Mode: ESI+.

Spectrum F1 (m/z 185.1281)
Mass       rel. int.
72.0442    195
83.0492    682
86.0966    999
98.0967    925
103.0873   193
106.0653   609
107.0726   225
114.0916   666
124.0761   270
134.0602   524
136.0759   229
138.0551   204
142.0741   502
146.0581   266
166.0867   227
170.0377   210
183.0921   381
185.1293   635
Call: Ion C9H17N2O2+, likely [M+H]+ of C9H16N2O2; structure open. Likely class: Carboxylic acids and derivatives. Estimated probability 0.97. tR 6.5 min.
Possible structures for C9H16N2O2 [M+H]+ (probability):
1,4-dimethyl-3-propan-2-ylpiperazine-2,5-dione, CC(C)C1C(=O)N(C)CC(=O)N1C, p=16%
1,3-dimethyl-6-propan-2-ylpiperazine-2,5-dione, CC1NC(=O)C(C(C)C)N(C)C1=O (in silico), p=3%
none of these, p=81%
Peak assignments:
m/z 185.1293 precursor
m/z 136.0759 C8H10NO+
m/z 124.0761 C7H10NO+
m/z 114.0916 C6H12NO+
m/z 107.0726 C7H9N+•
m/z 106.0653 C7H8N+
m/z 103.0873 C4H11N2O+
m/z 98.0967 C6H12N+
m/z 86.0966 C5H12N+
m/z 83.0492 C5H7O+
m/z 72.0442 C3H6NO+

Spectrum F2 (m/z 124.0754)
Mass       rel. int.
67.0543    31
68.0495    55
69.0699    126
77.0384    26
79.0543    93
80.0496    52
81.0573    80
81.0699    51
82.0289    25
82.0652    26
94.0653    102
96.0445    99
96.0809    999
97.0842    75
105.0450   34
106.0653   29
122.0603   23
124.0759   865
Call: The ion is C7H10NO+. Estimated probability 1.00. tR 6.4 min.
Peak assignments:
m/z 124.0759 precursor
m/z 96.0809 C6H10N+
m/z 96.0445 C5H6NO+
m/z 94.0653 C6H8N+
m/z 81.0699 C6H9+
m/z 80.0496 C5H6N+
m/z 79.0543 C6H7+
m/z 69.0699 C5H9+
m/z 68.0495 C4H6N+

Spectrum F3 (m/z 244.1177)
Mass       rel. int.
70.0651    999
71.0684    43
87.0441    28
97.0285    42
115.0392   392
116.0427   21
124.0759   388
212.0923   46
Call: Ion C11H18NO5+, likely [M+H]+ of C11H17NO5; structure open. Estimated probability 0.85. tR 6.5 min.
Peak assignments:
m/z 212.0923 C10H14NO4+
m/z 124.0759 C7H10NO+
m/z 115.0392 C5H7O3+
m/z 97.0285 C5H5O2+
m/z 70.0651 C4H8N+

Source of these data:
Source: Streptomyces
Instrument: maXis
Preparation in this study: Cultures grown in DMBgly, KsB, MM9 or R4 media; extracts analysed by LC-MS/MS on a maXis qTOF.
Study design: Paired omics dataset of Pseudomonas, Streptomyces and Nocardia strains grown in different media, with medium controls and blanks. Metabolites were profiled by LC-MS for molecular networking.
Strain: DH12
Medium: R4
Study: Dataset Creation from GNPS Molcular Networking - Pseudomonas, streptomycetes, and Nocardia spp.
